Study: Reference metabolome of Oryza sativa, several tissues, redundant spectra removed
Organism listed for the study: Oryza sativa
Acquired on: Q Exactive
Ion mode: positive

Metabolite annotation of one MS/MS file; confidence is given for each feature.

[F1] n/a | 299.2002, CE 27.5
(69.0704,0.028) (C5H9+), (81.0703,0.029) (C6H9+), (83.0495,0.038) (C5H7O+), (95.0857,0.032) (C7H11+), (97.0652,0.088) (C6H9O+), (105.0700,0.015) (C8H9+),
(109.1014,0.036) (C8H13+), (131.0854,0.154) (C10H11+), (147.0803,0.141) (C10H11O+), (155.0855,0.082) (C12H11+), (171.1161,0.015) (C13H15+), (187.1115,0.085) (C13H15O+),
(197.0959,0.035) (C14H13O+), (197.1322,0.104) (C15H17+), (199.1119,0.014) (C14H15O+), (213.1271,0.035) (C15H17O+ (C5H10O lost)), (221.1314,0.014), (239.1429,0.050) (C17H19O+ (C3H8O lost)),
(253.1947,0.028) (C19H25+ (CH2O2 lost)), (257.1529,0.174) (C17H21O2+ (C3H6 lost)), (281.1898,0.023) (C20H25O+ (H2O lost)), (299.2001,1.000) (precursor)
Which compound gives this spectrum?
Ion formula C20H27O2+; adduct and structure open. Likely class: Prenol lipids. Estimated probability 1.00.

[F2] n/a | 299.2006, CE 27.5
(57.0343,0.083) (C3H5O+), (57.0708,0.276) (C4H9+), (67.0550,0.083) (C5H7+), (69.0707,0.152) (C5H9+), (71.0863,0.205) (C5H11+), (81.0707,0.178) (C6H9+),
(83.0862,0.157) (C6H11+), (85.1016,0.114) (C6H13+), (95.0862,0.189) (C7H11+), (107.0861,0.074) (C8H11+), (109.1016,0.143) (C8H13+), (121.1019,0.108) (C9H13+),
(135.1172,0.076) (C10H15+), (147.0804,0.116) (C10H11O+), (161.0963,0.085) (C11H13O+), (163.1115,0.142) (C11H15O+), (173.0958,0.100) (C12H13O+), (191.1067,0.085) (C12H15O2+),
(257.1541,0.106) (C17H21O2+ (C3H6 lost)), (257.1903,0.716) (C18H25O+ (C2H2O lost)), (271.2054,0.473) (C19H27O+ (CO lost)), (299.2010,1.000) (precursor)
What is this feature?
Ion formula C20H27O2+; adduct and structure open. Estimated probability 0.96.

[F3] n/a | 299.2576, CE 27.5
(55.0550,0.276) (C4H7+), (57.0707,0.908) (C4H9+), (67.0550,0.463) (C5H7+), (69.0706,0.795) (C5H9+), (71.0862,0.928) (C5H11+), (81.0705,1.000) (C6H9+),
(83.0861,0.644) (C6H11+), (85.1016,0.292) (C6H13+), (95.0859,0.906) (C7H11+), (97.1016,0.551) (C7H13+), (107.0860,0.232) (C8H11+), (109.1013,0.521) (C8H13+),
(111.1169,0.195) (C8H15+), (121.1013,0.175) (C9H13+), (123.1170,0.234) (C9H15+), (133.1010,0.280) (C10H13+), (141.1272,0.205) (C9H17O+), (147.1167,0.168) (C11H15+),
(155.1431,0.191) (C10H19O+), (245.2266,0.171) (C18H29+ (3 H2O lost)), (263.2363,0.318) (C18H31O+ (2 H2O lost)), (299.2550,0.316) (precursor)
Which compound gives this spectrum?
Ion C18H35O3+, likely [M+H]+ of C18H34O3; structure open. Likely class: Fatty Acyls. Estimated probability 0.84.
Structure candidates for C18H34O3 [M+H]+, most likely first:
  9-Oxooctadecanoic acid, CCCCCCCCCC(=O)CCCCCCCC(=O)O (0.46)
  10-Oxooctadecanoic acid, CCCCCCCCC(=O)CCCCCCCCC(=O)O (0.05)
  FA 18:1+1O, CCCCCCCCC1OC1CCCCCCCC(=O)O (0.04)
  something else (0.45)

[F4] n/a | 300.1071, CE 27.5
(69.0343,0.397) (C4H5O+), (74.0972,0.862) (C4H12N+), (81.0341,0.136) (C5H5O+), (85.0291,0.625) (C4H5O2+), (89.0603,1.000) (C4H9O2+), (97.0290,0.312) (C5H5O2+),
(99.0447,0.113) (C5H7O2+), (106.0293,0.383) (C6H4NO+), (108.0812,0.185) (C7H10N+), (110.0715,0.106), (120.0444,0.679) (C7H6NO+), (124.0393,0.351) (C6H6NO2+),
(124.0757,0.148) (C7H10NO+), (127.0388,0.350) (C6H7O3+), (133.0860,0.377) (C6H13O3+), (134.0601,0.133) (C8H8NO+), (136.0753,0.125) (C8H10NO+), (138.0549,0.112) (C7H8NO2+),
(152.0701,0.672) (C8H10NO2+), (170.0814,0.163) (C8H12NO3+), (227.1758,0.313), (283.1745,0.670)
Identity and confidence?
Ion C13H18NO7+, likely [M+H]+ of C13H17NO7; structure open. Estimated probability 0.98.
Structure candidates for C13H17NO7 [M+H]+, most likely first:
  anthraniloyl-O-glucose, Nc1ccccc1C(=O)OC1OC(CO)C(O)C(O)C1O (0.18)
  O=C(O)c1ccccc1NC1OC(CO)C(O)C(O)C1O (0.05)
  N-(4-carboxyphenyl)hexopyranosylamine, O=C(O)c1ccc(NC2OC(CO)C(O)C(O)C2O)cc1 (0.03)
  something else (0.74)

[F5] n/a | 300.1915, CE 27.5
(70.0658,0.273) (C4H8N+), (86.0969,0.537) (C5H12N+), (89.0602,0.398), (116.0707,1.000) (C5H10NO2+), (133.0860,0.134), (136.0617,0.447),
(157.1334,0.318) (C8H17N2O+), (177.1113,0.047), (185.1283,0.096) (C9H17N2O2+), (283.1750,0.227)
Which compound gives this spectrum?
Ion C14H26N3O4+, likely [M+H]+ of C14H25N3O4; structure open. Estimated probability 0.93.
Structure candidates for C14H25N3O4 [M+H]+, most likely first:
  Leu-Ala-Pro, CC(C)CC(N)C(=O)NC(C)C(=O)N1CCCC1C(=O)O (0.07)
  Ile-Ala-Pro, CCC(C)C(N)C(=O)NC(C)C(=O)N1CCCC1C(=O)O (0.05)
  something else (0.88)

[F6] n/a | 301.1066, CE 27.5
(95.0495,0.080) (C6H7O+), (107.0494,0.467) (C7H7O+), (119.0492,0.122) (C8H7O+), (131.0490,0.741) (C9H7O+), (135.1169,0.064), (137.0596,0.065) (C8H9O2+),
(161.0594,0.231) (C10H9O2+), (165.0694,0.109) (C13H9+), (167.0851,0.230) (C13H11+), (177.0694,0.134) (C14H9+), (181.0645,0.074) (C13H9O+), (183.0803,0.293) (C13H11O+),
(195.0802,0.859) (C14H11O+), (211.0749,0.331) (C14H11O2+ (C3H6O3 lost)), (223.0749,1.000) (C15H11O2+ (C2H6O3 lost)), (224.0825,0.101) (C15H12O2+•), (240.0783,0.075), (243.1012,0.084) (C15H15O3+ (C2H2O2 lost)),
(255.1009,0.390) (C16H15O3+ (CH2O2 lost)), (271.0958,0.186) (C16H15O4+ (CH2O lost)), (283.0960,0.783) (C17H15O4+ (H2O lost)), (301.1053,0.261) (precursor)
What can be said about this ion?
Ion C17H17O5+, likely [M+H]+ of C17H16O5; structure open. Estimated probability 0.95.

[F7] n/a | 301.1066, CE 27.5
(81.0703,0.053) (C6H9+), (93.0703,0.055) (C7H9+), (95.0858,0.060) (C7H11+), (107.0861,0.066) (C8H11+), (121.1013,0.053) (C9H13+), (133.1007,0.066) (C10H13+),
(137.0598,0.047) (C8H9O2+), (145.1010,0.060) (C11H13+), (149.0595,0.277) (C9H9O2+), (159.1166,0.049), (177.0547,0.102) (C10H9O3+), (181.0647,0.102) (C13H9O+),
(209.0592,0.194) (C14H9O2+ (C3H8O3 lost)), (226.0620,0.067), (227.0701,0.048) (C14H11O3+ (C3H6O2 lost)), (237.0549,0.105) (C15H9O3+ (C2H8O2 lost)), (241.0851,0.209) (C15H13O3+ (C2H4O2 lost)), (254.0568,0.109) (C15H10O4+•),
(269.0803,1.000) (C16H13O4+ (CH4O lost)), (273.1115,0.297) (C16H17O4+ (CO lost)), (283.2057,0.076), (301.1060,0.249) (precursor)
Best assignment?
Ion formula C17H17O5+; adduct and structure open. Estimated probability 1.00.

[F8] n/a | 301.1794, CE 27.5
(81.0705,0.353) (C6H9+), (93.0704,0.210) (C7H9+), (95.0860,0.328) (C7H11+), (105.0701,0.235) (C8H9+), (107.0858,0.320) (C8H11+), (119.0854,0.256) (C9H11+),
(121.1012,0.275) (C9H13+), (131.0855,0.328) (C10H11+), (133.1009,0.249) (C10H13+), (145.1010,0.341) (C11H13+), (147.1164,0.183) (C11H15+), (157.1009,0.561) (C12H13+),
(159.1168,0.273) (C12H15+), (171.1164,0.449) (C13H15+), (185.1319,0.278) (C14H17+), (199.1113,0.334) (C14H15O+), (213.1279,0.203) (C15H17O+ (C4H8O2 lost)), (213.1636,0.583) (C16H21+ (C3H4O3 lost)),
(255.1734,0.298), (273.1844,0.240) (C18H25O2+ (CO lost)), (283.2055,0.325), (301.1794,1.000) (precursor)
What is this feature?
Ion formula C19H25O3+; adduct and structure open. Estimated probability 0.99.

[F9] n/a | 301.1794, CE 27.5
(81.0705,0.055) (C6H9+), (105.0704,0.058) (C8H9+), (107.0495,0.072), (109.1013,0.095) (C8H13+), (119.0854,0.081) (C9H11+), (121.1013,0.056) (C9H13+),
(123.1169,0.064) (C9H15+), (131.0856,0.075) (C10H11+), (133.1013,0.067) (C10H13+), (135.0800,0.071) (C9H11O+), (147.0802,0.108) (C10H11O+), (147.1166,0.068) (C11H15+),
(157.1011,0.174) (C12H13+), (171.1165,0.088) (C13H15+), (175.1117,0.131) (C12H15O+), (187.1120,0.072) (C13H15O+), (213.1633,0.141) (C16H21+ (C3H4O3 lost)), (231.1401,0.060),
(231.1739,0.639) (C16H23O+ (C3H2O2 lost)), (255.1744,0.080) (C18H23O+ (CH2O2 lost)), (283.1712,0.057), (301.1796,1.000) (precursor)
What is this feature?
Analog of 7alpha-Hydroxydehydrocostus lactone (C=C1CCC2(O)C(=C)C(=O)OC2C2C(=C)CCC12); mass difference +54.0470, +C4H6. 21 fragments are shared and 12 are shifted. Ion C19H25O3+, neutral C19H24O3. The scaffold is a hypothesis.

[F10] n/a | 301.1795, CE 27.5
(81.0705,0.089) (C6H9+), (95.0858,0.086) (C7H11+), (105.0702,0.101) (C8H9+), (107.0494,0.083) (C7H7O+), (107.0856,0.060) (C8H11+), (109.1014,0.142) (C8H13+),
(119.0857,0.107) (C9H11+), (121.1014,0.068) (C9H13+), (123.1169,0.071) (C9H15+), (133.1014,0.068) (C10H13+), (147.1164,0.098) (C11H15+), (157.1010,0.200) (C12H13+),
(159.1166,0.093) (C12H15+), (171.1162,0.097) (C13H15+), (175.1116,0.119) (C12H15O+), (199.1482,0.090) (C15H19+), (213.1637,0.148) (C16H21+ (C3H4O3 lost)), (231.1741,0.657) (C16H23O+ (C3H2O2 lost)),
(255.1743,0.086) (C18H23O+ (CH2O2 lost)), (255.2102,0.199), (273.1848,0.066) (C18H25O2+ (CO lost)), (301.1796,1.000) (precursor)
Which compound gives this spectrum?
Ion formula C19H25O3+; adduct and structure open. Estimated probability 1.00.

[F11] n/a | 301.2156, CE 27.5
(81.0705,0.062) (C6H9+), (93.0703,0.106) (C7H9+), (95.0859,0.070) (C7H11+), (105.0702,0.042) (C8H9+), (107.0858,0.121) (C8H11+), (109.1014,0.111) (C8H13+),
(119.0856,0.042) (C9H11+), (121.0650,0.073) (C8H9O+), (121.1013,0.051) (C9H13+), (123.0802,0.068) (C8H11O+), (135.1169,0.112) (C10H15+), (137.0961,0.052) (C9H13O+),
(145.1010,0.055) (C11H13+), (147.0800,0.125) (C10H11O+), (149.0960,0.057) (C10H13O+), (163.1115,0.370) (C11H15O+), (177.1266,0.042) (C12H17O+), (197.1324,0.152) (C15H17+),
(245.1535,0.095) (C16H21O2+ (C4H8 lost)), (259.1690,0.058) (C17H23O2+ (C3H6 lost)), (283.2046,0.067) (C20H27O+ (H2O lost)), (301.2157,1.000) (precursor)
What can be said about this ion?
Ion formula C20H29O2+; adduct and structure open. Estimated probability 1.00.

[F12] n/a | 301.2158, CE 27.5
(95.0859,0.033) (C7H11+), (105.0702,0.014) (C8H9+), (121.1011,0.100) (C9H13+), (131.0859,0.066) (C10H11+), (147.0802,0.267) (C10H11O+), (147.1165,0.033) (C11H15+),
(155.0854,0.080) (C12H11+), (157.1006,0.033) (C12H13+), (173.0955,0.026) (C12H13O+), (173.1324,0.034) (C13H17+), (181.1011,0.034), (187.1117,0.068) (C13H15O+),
(197.1323,0.328) (C15H17+), (223.1476,0.058) (C17H19+ (C3H10O2 lost)), (259.1688,0.118) (C17H23O2+ (C3H6 lost)), (283.2054,0.018) (C20H27O+ (H2O lost)), (301.2158,1.000) (precursor)
Best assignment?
Ion formula C20H29O2+; adduct and structure open. Likely class: Prenol lipids. Estimated probability 1.00.

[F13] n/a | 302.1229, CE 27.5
(72.0815,0.250) (C4H10N+), (85.0289,0.791) (C4H5O2+), (86.0969,0.159) (C5H12N+), (97.0287,0.419) (C5H5O2+), (109.0285,0.108) (C6H5O2+), (123.0440,0.271) (C7H7O2+),
(127.0393,0.182) (C6H7O3+), (136.0756,0.098) (C8H10NO+), (138.0548,0.154) (C7H8NO2+), (140.0704,0.410) (C7H10NO2+), (143.1179,0.127), (145.0493,0.141) (C6H9O4+),
(152.0702,0.201) (C8H10NO2+), (154.0864,0.116) (C8H12NO2+), (161.0593,0.665) (C10H9O2+), (164.0704,0.236) (C9H10NO2+), (178.0863,0.247) (C10H12NO2+), (179.0705,0.159) (C10H11O3+),
(182.0808,1.000) (C9H12NO3+), (203.0705,0.097) (C12H11O3+ (CH9NO4 lost)), (206.0812,0.362) (C11H12NO3+ (C2H8O4 lost)), (221.0806,0.237) (C12H13O4+ (CH7NO3 lost))
Best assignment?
Ion formula C13H20NO7+; adduct and structure open. Estimated probability 0.99.

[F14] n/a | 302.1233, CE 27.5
(67.0550,0.105) (C5H7+), (69.0343,0.102) (C4H5O+), (85.0290,0.287) (C4H5O2+), (86.0969,0.094) (C5H12N+), (95.0496,0.385) (C6H7O+), (97.0288,0.289) (C5H5O2+),
(109.0287,0.068) (C6H5O2+), (112.0759,0.326) (C6H10NO+), (127.0391,0.061) (C6H7O3+), (140.0705,1.000) (C7H10NO2+), (154.0861,0.074) (C8H12NO2+), (182.0811,0.500) (C9H12NO3+),
(206.0812,0.100) (C11H12NO3+ (C2H8O4 lost)), (248.0912,0.048) (C13H14NO4+ (3 H2O lost)), (302.1242,0.055) (precursor)
Best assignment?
Ion formula C13H20NO7+; adduct and structure open. Estimated probability 1.00.

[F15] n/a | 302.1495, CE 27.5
(70.0658,0.216), (114.0551,0.215), (116.0706,0.214), (130.0649,0.150), (132.0806,0.262) (C9H10N+), (144.0806,0.130) (C10H10N+),
(159.0914,1.000) (C10H11N2+), (170.0595,0.241) (C11H8NO+), (171.0761,0.040), (172.0756,0.047), (239.0706,0.088), (285.1228,0.400) (C16H17N2O3+ (NH3 lost)),
(302.1493,0.189) (precursor)
Annotation?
[M+H]+ of C16H19N3O3. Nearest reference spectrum trp-pro, NC(Cc1c[nH]c2ccccc12)C(=O)N1CCCC1C(=O)O; the fit is partial, so an isomer is as likely.

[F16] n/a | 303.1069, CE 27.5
(55.0551,0.332) (C4H7+), (69.0342,0.407) (C4H5O+), (71.0498,0.065) (C4H7O+), (73.0654,0.962) (C4H9O+), (81.0340,0.208) (C5H5O+), (85.0289,0.162) (C4H5O2+),
(86.0968,0.116), (97.0289,0.138) (C5H5O2+), (99.0443,0.147) (C5H7O2+), (101.0600,1.000) (C5H9O2+), (109.0283,0.101) (C6H5O2+), (127.0388,0.137) (C6H7O3+),
(143.0336,0.079) (C6H7O4+), (231.0502,0.062) (C9H11O7+ (C4H8O lost)), (285.0964,0.166) (C13H17O7+ (H2O lost)), (303.1066,0.178) (precursor)
Annotation?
Formula only (level 4): C13H18O8, [M+H]+.

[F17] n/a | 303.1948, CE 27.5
(95.0857,0.069) (C7H11+), (105.0699,0.056) (C8H9+), (109.1012,0.063) (C8H13+), (111.0808,0.114) (C7H11O+), (131.0858,0.056) (C10H11+), (137.0596,1.000) (C8H9O2+),
(145.0282,0.056) (C9H5O2+), (145.1016,0.052) (C11H13+), (159.1169,0.047) (C12H15+), (177.0543,0.155) (C10H9O3+), (211.1478,0.045) (C16H19+ (C3H8O3 lost)), (285.1867,0.065),
(285.2176,0.059), (303.1949,0.190) (precursor)
What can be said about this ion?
Ion formula C19H27O3+; adduct and structure open. Estimated probability 0.98.

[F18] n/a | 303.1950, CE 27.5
(93.0702,0.100) (C7H9+), (95.0859,0.106) (C7H11+), (105.0703,0.112) (C8H9+), (107.0858,0.123) (C8H11+), (109.1013,0.125) (C8H13+), (119.0856,0.090) (C9H11+),
(121.1013,0.154) (C9H13+), (123.1167,0.106) (C9H15+), (133.1010,0.118) (C10H13+), (147.1169,0.127) (C11H15+), (149.0961,0.140) (C10H13O+), (159.1164,0.181) (C12H15+),
(163.1115,0.140) (C11H15O+), (173.1322,0.102) (C13H17+), (175.1120,0.086) (C12H15O+), (215.1793,0.132) (C16H23+ (C3H4O3 lost)), (233.1895,0.362), (239.1787,0.114) (C18H23+ (CH2O2 + H2O lost)),
(257.1899,0.103) (C18H25O+ (CH2O2 lost)), (285.1843,0.151), (285.2212,0.106), (303.1951,1.000) (precursor)
Best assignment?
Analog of 7-ethenyl-1,4a,7-trimethyl-6-oxo-2,3,4,8,8a,9,10,10a-octahydrophenanthrene-1-carboxylic acid (C=CC1(C)CC2CCC3C(C)(C(=O)O)CCCC3(C)C2=CC1=O); mass difference -14.0157, -CH2. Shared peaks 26, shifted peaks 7. That gives C19H26O3 ([M+H]+). The scaffold is a hypothesis.

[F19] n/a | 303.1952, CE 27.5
(81.0705,0.206) (C6H9+), (93.0702,0.139) (C7H9+), (97.0652,0.245) (C6H9O+), (105.0704,0.188) (C8H9+), (107.0859,0.146) (C8H11+), (125.0597,0.807) (C7H9O2+),
(131.0857,0.164) (C10H11+), (143.0854,0.152) (C11H11+), (157.1015,0.162) (C12H13+), (169.1008,0.148) (C13H13+), (183.1166,0.663) (C14H15+), (185.1322,0.232) (C14H17+),
(197.1320,0.357) (C15H17+), (199.1120,0.362) (C14H15O+), (199.1472,0.163), (225.1634,0.237) (C17H21+ (C2H6O3 lost)), (229.1228,0.189) (C15H17O2+ (C4H10O lost)), (239.1792,0.559) (C18H23+ (CH2O2 + H2O lost)),
(255.1738,0.458) (C18H23O+ (CH4O2 lost)), (267.1745,0.178) (C19H23O+ (2 H2O lost)), (285.1845,1.000) (C19H25O2+ (H2O lost)), (303.1955,0.890) (precursor)
Which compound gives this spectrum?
Ion formula C19H27O3+; adduct and structure open. Estimated probability 1.00.
Structure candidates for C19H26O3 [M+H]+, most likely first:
  19-hydroxyandrost-4-ene-3,17-dione, CC12CCC3C(CCC4=CC(=O)CCC43CO)C1CCC2=O (0.23)
  formestane, CC12CCC3C(CCC4=C(O)C(=O)CCC43C)C1CCC2=O (0.17)
  CC12CCC3C(CCC4CC(=O)C5OC5C43C)C1CCC2=O (0.08)
  CC12C(=O)CCC1C1CCC3CC(=O)CCC3(C)C1CC2=O (0.06)
  CC12CCC3C(CC4OCC35CCC(=O)CC45)C1CCC2=O (0.05)
  something else (0.41)

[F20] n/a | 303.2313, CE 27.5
(81.0705,0.119) (C6H9+), (93.0704,0.136) (C7H9+), (95.0859,0.114) (C7H11+), (105.0702,0.099) (C8H9+), (107.0859,0.237) (C8H11+), (109.1015,0.107) (C8H13+),
(119.0855,0.135) (C9H11+), (121.1012,0.123) (C9H13+), (123.1168,0.122) (C9H15+), (133.1013,0.082) (C10H13+), (135.1168,0.151) (C10H15+), (145.1010,0.073) (C11H13+),
(149.0959,0.088) (C10H13O+), (159.1166,0.074) (C12H15+), (161.0960,0.080) (C11H13O+), (161.1326,0.098) (C12H17+), (163.1115,0.572) (C11H15O+), (175.1481,0.171) (C13H19+),
(229.1582,0.107) (C16H21O+ (C4H10O lost)), (267.2104,0.085) (C20H27+ (2 H2O lost)), (285.2213,0.185) (C20H29O+ (H2O lost)), (303.2310,1.000) (precursor)
Which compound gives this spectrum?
Ion formula C20H31O2+; adduct and structure open. Estimated probability 1.00.

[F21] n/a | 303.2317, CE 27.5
(57.0706,0.085) (C4H9+), (67.0549,0.094) (C5H7+), (69.0705,0.101) (C5H9+), (71.0862,0.121) (C5H11+), (81.0706,0.219) (C6H9+), (93.0702,0.037) (C7H9+),
(95.0860,0.201) (C7H11+), (105.0702,0.083) (C8H9+), (107.0857,0.113) (C8H11+), (109.1015,0.238) (C8H13+), (119.0854,0.080) (C9H11+), (121.1014,0.087) (C9H13+),
(123.1170,0.391) (C9H15+), (133.1013,0.074) (C10H13+), (135.0806,0.076) (C9H11O+), (147.0805,0.350) (C10H11O+), (147.1165,0.039) (C11H15+), (159.1168,0.037) (C12H15+),
(175.1484,0.036) (C13H19+), (267.2108,0.037) (C20H27+ (2 H2O lost)), (285.2203,0.719) (C20H29O+ (H2O lost)), (303.2313,1.000) (precursor)
Annotation?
Ion formula C20H31O2+; adduct and structure open. Estimated probability 1.00.

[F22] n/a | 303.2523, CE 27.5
(55.0550,0.059) (C4H7+), (57.0341,0.092) (C3H5O+), (57.0707,1.000) (C4H9+), (67.0549,0.171) (C5H7+), (69.0705,0.212) (C5H9+), (71.0862,0.809) (C5H11+),
(81.0704,0.304) (C6H9+), (83.0863,0.116) (C6H11+), (85.1017,0.418) (C6H13+), (95.0858,0.528) (C7H11+), (97.1013,0.082) (C7H13+), (109.1015,0.223) (C8H13+),
(111.1170,0.066) (C8H15+), (123.1168,0.086) (C9H15+), (211.2050,0.296) (C14H27O+ (C3H8O3 lost)), (229.2160,0.073) (C14H29O2+ (C3H6O2 lost)), (285.2421,0.472) (C17H33O3+ (H2O lost))
Identity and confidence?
MG 14:0, C17H34O4, [M+H]+ (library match). Branching and the place of the chain on the backbone are not determined. (monoacylglycerol)

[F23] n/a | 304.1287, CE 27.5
(104.9928,0.072), (226.0975,0.041) (C13H12N3O+ (C2H6O3 lost)), (227.1046,0.183) (C13H13N3O+•), (240.1124,0.321) (C14H14N3O+ (CH2O2 + H2O lost)), (256.1075,1.000) (C14H14N3O2+ (CH4O2 lost)), (268.1076,0.447) (C15H14N3O2+ (2 H2O lost)),
(286.1181,0.699) (C15H16N3O3+ (H2O lost)), (304.1287,0.531) (precursor)
Identity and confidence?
Ion formula probably C15H18N3O4+. Estimated probability 0.84.

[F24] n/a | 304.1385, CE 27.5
(60.0451,0.087) (C2H6NO+), (69.0341,0.094) (C4H5O+), (69.0705,0.235) (C5H9+), (71.0861,0.150) (C5H11+), (81.0339,0.055) (C5H5O+), (84.0447,0.041) (C4H6NO+),
(85.0288,0.595) (C4H5O2+), (97.0286,0.376) (C5H5O2+), (97.0650,0.044) (C6H9O+), (103.0393,0.060) (C4H7O3+), (109.0284,0.085) (C6H5O2+), (114.0913,0.183) (C6H12NO+),
(127.0387,0.141) (C6H7O3+), (142.0860,1.000) (C7H12NO2+), (145.0493,0.049) (C6H9O4+), (156.1014,0.042) (C8H14NO2+), (184.0964,0.646) (C9H14NO3+), (208.0965,0.151) (C11H14NO3+ (C2H8O4 lost)),
(250.1063,0.070), (304.1387,0.079) (precursor)
Best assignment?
Ion formula C13H22NO7+; adduct and structure open. Estimated probability 0.98.

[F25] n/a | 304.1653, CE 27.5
(55.0551,0.065) (C4H7+), (72.0815,1.000) (C4H10N+), (130.0651,0.243) (C9H8N+), (132.0808,0.074) (C9H10N+), (144.0805,0.067) (C10H10N+), (146.0598,0.107) (C9H8NO+),
(159.0912,0.169) (C10H11N2+), (177.0547,0.046), (178.0577,0.057), (188.0704,0.876) (C11H10NO2+), (205.0971,0.354) (C11H13N2O2+ (C5H9NO lost)), (287.1386,0.064) (C16H19N2O3+ (NH3 lost)),
(304.1658,0.320) (precursor)
What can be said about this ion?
Level 3: C16H21N3O3 | [M+H]+ | Val-trp or isomer | c1cccc2c(CC(NC(=O)C(N)C(C)C)C(=O)O)c[nH]c12
